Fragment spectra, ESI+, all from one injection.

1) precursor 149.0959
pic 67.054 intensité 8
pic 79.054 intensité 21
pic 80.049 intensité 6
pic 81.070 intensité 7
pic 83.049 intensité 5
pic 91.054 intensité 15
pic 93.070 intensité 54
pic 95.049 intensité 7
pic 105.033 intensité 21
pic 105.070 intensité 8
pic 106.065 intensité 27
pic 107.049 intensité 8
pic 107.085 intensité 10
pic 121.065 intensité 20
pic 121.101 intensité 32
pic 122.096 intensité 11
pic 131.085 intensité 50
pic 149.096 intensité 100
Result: Composition C10H13O+; not identified further. (p = 1.00). Retention time: 3.1 min.
Peak assignments: m/z 67.054 C5H7+ (loss of C5H6O) | m/z 79.054 C6H7+ (loss of C4H6O) | m/z 81.070 C6H9+ (loss of C4H4O) | m/z 83.049 C5H7O+ (loss of C5H6) | m/z 91.054 C7H7+ (loss of C3H6O) | m/z 93.070 C7H9+ (loss of C3H4O) | m/z 95.049 C6H7O+ (loss of C4H6) | m/z 105.033 C7H5O+ (loss of C3H8) | m/z 105.070 C8H9+ (loss of C2H4O) | m/z 107.049 C7H7O+ (loss of C3H6) | m/z 107.085 C8H11+ (loss of C2H2O) | m/z 121.065 C8H9O+ (loss of C2H4) | m/z 131.085 C10H11+ (loss of H2O) | m/z 149.096 precursor

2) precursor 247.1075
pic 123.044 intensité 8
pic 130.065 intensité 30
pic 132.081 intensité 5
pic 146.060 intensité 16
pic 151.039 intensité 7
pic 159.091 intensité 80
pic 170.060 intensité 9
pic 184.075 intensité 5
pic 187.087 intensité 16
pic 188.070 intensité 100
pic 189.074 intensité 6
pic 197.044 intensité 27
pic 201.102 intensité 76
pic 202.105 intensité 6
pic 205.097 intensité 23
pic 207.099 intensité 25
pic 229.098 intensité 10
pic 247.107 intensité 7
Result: N-Acetyltryptophan, C13H14N2O3, [M+H]+, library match (level 2). SMILES CC(O)=NC(Cc1c[nH]c2ccccc12)C(=O)O. Compound class: Organic acids and derivatives / Carboxylic acids and derivatives. Retention time: 3.1 min.
Peak assignments: m/z 130.065 C9H8N+ indolylmethyl (quinolinium) | m/z 132.081 C9H10N+ (*Cc1c[nH]c2ccccc12) | m/z 146.060 C9H8NO+ (loss of C4H7NO2) | m/z 159.091 C10H11N2+ tryptophan immonium | m/z 170.060 C11H8NO+ (loss of C2H7NO2) | m/z 184.075 C12H10NO+ (loss of CH5NO2) | m/z 187.087 C11H11N2O+ (loss of C2H4O2) | m/z 188.070 C11H10NO2+ (*C(Cc1c[nH]c2ccccc12)C(=O)O) | m/z 201.102 C12H13N2O+ (loss of CH2O2) | m/z 205.097 C11H13N2O2+ (loss of C2H2O) | m/z 247.107 precursor

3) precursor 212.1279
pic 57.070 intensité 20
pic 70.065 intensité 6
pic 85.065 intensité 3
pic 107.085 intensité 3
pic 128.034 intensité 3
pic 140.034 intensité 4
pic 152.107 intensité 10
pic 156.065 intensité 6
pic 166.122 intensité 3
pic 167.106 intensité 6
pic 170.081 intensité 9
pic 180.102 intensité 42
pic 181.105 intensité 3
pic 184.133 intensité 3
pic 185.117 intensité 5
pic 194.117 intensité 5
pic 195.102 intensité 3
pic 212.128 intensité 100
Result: Ion C11H18NO3+, likely [M+H]+ of C11H17NO3; structure open. (p = 0.79). Retention time: 3.2 min.
Peak assignments: m/z 57.070 C4H9+ (loss of C7H9NO3) | m/z 70.065 C4H8N+ (loss of C7H10O3) | m/z 85.065 C5H9O+ (loss of C6H9NO2) | m/z 107.085 C8H11+ (loss of C3H7NO3) | m/z 128.034 C5H6NO3+ (loss of C6H12) | m/z 140.034 C6H6NO3+ (loss of C5H12) | m/z 152.107 C9H14NO+ (loss of C2H4O2) | m/z 156.065 C7H10NO3+ (loss of C4H8) | m/z 166.122 C10H16NO+ (loss of CH2O2) | m/z 167.106 C10H15O2+ (loss of CH3NO) | m/z 170.081 C8H12NO3+ (loss of C3H6) | m/z 180.102 C10H14NO2+ (loss of CH4O) | m/z 184.133 C10H18NO2+ (loss of CO) | m/z 185.117 C10H17O3+ (loss of HCN) | m/z 194.117 C11H16NO2+ (loss of H2O) | m/z 195.102 C11H15O3+ (loss of NH3) | m/z 212.128 precursor

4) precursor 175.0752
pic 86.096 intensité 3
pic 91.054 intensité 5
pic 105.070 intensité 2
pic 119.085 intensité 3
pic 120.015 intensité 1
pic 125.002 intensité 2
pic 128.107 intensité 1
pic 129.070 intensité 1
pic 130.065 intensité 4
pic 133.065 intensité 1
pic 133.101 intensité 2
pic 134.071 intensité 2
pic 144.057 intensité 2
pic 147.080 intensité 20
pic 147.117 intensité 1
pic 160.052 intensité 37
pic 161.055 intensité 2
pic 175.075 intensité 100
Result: Composition C11H11O2+; not identified further. (p = 1.00). Retention time: 3.2 min.
Structure candidates for C11H10O2 [M+H]+, most likely first: 4-Methoxy-1-naphthol, COc1ccc(O)c2ccccc12 0.20 | 8-Methoxynaphthalene-1-ol, COc1cccc2cccc(O)c12 0.06 | 5-methoxynaphthalen-1-ol, COc1cccc2c(O)cccc12 0.06 | none of these 0.68
Peak assignments: m/z 91.054 C7H7+ (loss of C4H4O2) | m/z 105.070 C8H9+ (loss of C3H2O2) | m/z 119.085 C9H11+ (loss of C2O2) | m/z 147.080 C10H11O+ (loss of CO) | m/z 160.052 C10H8O2+• | m/z 175.075 precursor

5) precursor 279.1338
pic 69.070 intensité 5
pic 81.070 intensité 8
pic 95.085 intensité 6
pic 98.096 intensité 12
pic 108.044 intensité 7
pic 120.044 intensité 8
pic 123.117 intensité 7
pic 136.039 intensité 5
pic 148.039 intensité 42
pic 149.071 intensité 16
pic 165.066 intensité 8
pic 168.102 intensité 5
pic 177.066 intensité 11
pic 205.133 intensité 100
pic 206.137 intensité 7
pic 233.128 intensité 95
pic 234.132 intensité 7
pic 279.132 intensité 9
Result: Ion formula probably C14H19N2O4+. (p = 0.69). Retention time: 3.2 min.
Peak assignments: m/z 69.070 C5H9+ | m/z 81.070 C6H9+ (loss of C8H10N2O4) | m/z 95.085 C7H11+ (loss of C7H8N2O4) | m/z 98.096 C6H12N+ (loss of C8H7NO4) | m/z 108.044 C6H6NO+ (loss of C8H13NO3) | m/z 120.044 C7H6NO+ (loss of C7H13NO3) | m/z 123.117 C9H15+ (loss of C5H4N2O4) | m/z 136.039 C7H6NO2+ (loss of C7H13NO2) | m/z 148.039 C8H6NO2+ (loss of C6H13NO2) | m/z 149.071 C8H9N2O+ (loss of C6H10O3) | m/z 165.066 C8H9N2O2+ (loss of C6H10O2) | m/z 168.102 C9H14NO2+ (loss of C5H5NO2) | m/z 177.066 C9H9N2O2+ (loss of C5H10O2) | m/z 205.133 C12H17N2O+ (loss of C2H2O3) | m/z 233.128 C13H17N2O2+ (loss of CH2O2) | m/z 279.132 precursor

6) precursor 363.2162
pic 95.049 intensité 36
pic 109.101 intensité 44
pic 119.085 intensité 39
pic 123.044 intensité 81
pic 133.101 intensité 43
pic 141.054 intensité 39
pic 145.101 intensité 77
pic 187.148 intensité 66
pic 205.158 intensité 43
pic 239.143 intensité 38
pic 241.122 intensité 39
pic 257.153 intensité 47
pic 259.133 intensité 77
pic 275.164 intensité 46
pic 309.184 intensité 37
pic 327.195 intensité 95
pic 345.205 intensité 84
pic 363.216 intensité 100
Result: Composition C21H31O5+; not identified further. (p = 1.00). Retention time: 3.2 min.
Peak assignments: m/z 95.049 C6H7O+ | m/z 109.101 C8H13+ | m/z 119.085 C9H11+ | m/z 123.044 C7H7O2+ | m/z 133.101 C10H13+ | m/z 141.054 C7H9O3+ | m/z 145.101 C11H13+ | m/z 187.148 C14H19+ (loss of C7H12O5) | m/z 205.158 C14H21O+ (loss of C7H10O4) | m/z 257.153 C17H21O2+ (loss of C4H10O3) | m/z 259.133 C16H19O3+ (loss of C5H12O2) | m/z 275.164 C17H23O3+ (loss of C4H8O2) | m/z 309.184 C21H25O2+ (loss of 3 H2O) | m/z 327.195 C21H27O3+ (loss of 2 H2O) | m/z 345.205 C21H29O4+ (loss of H2O) | m/z 363.216 precursor

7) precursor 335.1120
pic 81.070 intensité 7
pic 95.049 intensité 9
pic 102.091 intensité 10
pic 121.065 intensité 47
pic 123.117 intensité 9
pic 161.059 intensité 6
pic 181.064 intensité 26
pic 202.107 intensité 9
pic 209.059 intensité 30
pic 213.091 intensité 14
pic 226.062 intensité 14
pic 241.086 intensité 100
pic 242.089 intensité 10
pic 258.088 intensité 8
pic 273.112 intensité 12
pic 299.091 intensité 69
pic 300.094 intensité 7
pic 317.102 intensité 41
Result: Ion C17H19O7+, likely [M+H]+ of C17H18O7; structure open. (p = 0.97). Retention time: 3.2 min.
Peak assignments: m/z 81.070 C6H9+ | m/z 95.049 C6H7O+ | m/z 121.065 C8H9O+ | m/z 123.117 C9H15+ | m/z 161.059 C10H9O2+ (loss of C7H10O5) | m/z 181.064 C13H9O+ (loss of C4H10O6) | m/z 209.059 C14H9O2+ (loss of C3H10O5) | m/z 213.091 C14H13O2+ (loss of C3H6O5) | m/z 226.062 C14H10O3+• | m/z 241.086 C15H13O3+ (loss of C2H6O4) | m/z 273.112 C16H17O4+ (loss of CH2O3) | m/z 299.091 C17H15O5+ (loss of 2 H2O) | m/z 317.102 C17H17O6+ (loss of H2O)

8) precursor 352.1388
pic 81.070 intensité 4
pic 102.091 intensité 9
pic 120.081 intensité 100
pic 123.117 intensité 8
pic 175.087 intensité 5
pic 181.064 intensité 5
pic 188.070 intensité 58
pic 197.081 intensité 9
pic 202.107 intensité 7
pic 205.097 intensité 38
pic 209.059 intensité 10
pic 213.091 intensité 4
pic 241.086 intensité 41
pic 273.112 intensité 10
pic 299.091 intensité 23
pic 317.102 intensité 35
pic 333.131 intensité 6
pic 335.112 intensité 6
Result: Ion formula probably C17H22NO7+. (p = 0.61). Retention time: 3.2 min.
Peak assignments: m/z 81.070 C6H9+ | m/z 123.117 C9H15+ | m/z 181.064 C13H9O+ (loss of C4H13NO6) | m/z 188.070 C11H10NO2+ (loss of C6H12O5) | m/z 197.081 C10H13O4+ (loss of C7H9NO3) | m/z 202.107 C9H16NO4+ (loss of C8H6O3) | m/z 209.059 C14H9O2+ (loss of C3H13NO5) | m/z 213.091 C14H13O2+ (loss of C3H9NO5) | m/z 241.086 C15H13O3+ (loss of C2H9NO4) | m/z 273.112 C16H17O4+ (loss of CH5NO3) | m/z 299.091 C17H15O5+ (loss of 2 H2O + NH3) | m/z 317.102 C17H17O6+ (loss of H2O + NH3) | m/z 335.112 C17H19O7+ (loss of NH3)

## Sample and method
Source: Alternaria
Mass spectrometer: Q Exactive
Extract: ethyl acetate
Time: 3 weeks
Material: fungal culture extract
Method: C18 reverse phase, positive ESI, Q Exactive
Title: Chemical and Genetic Fungal Diversity
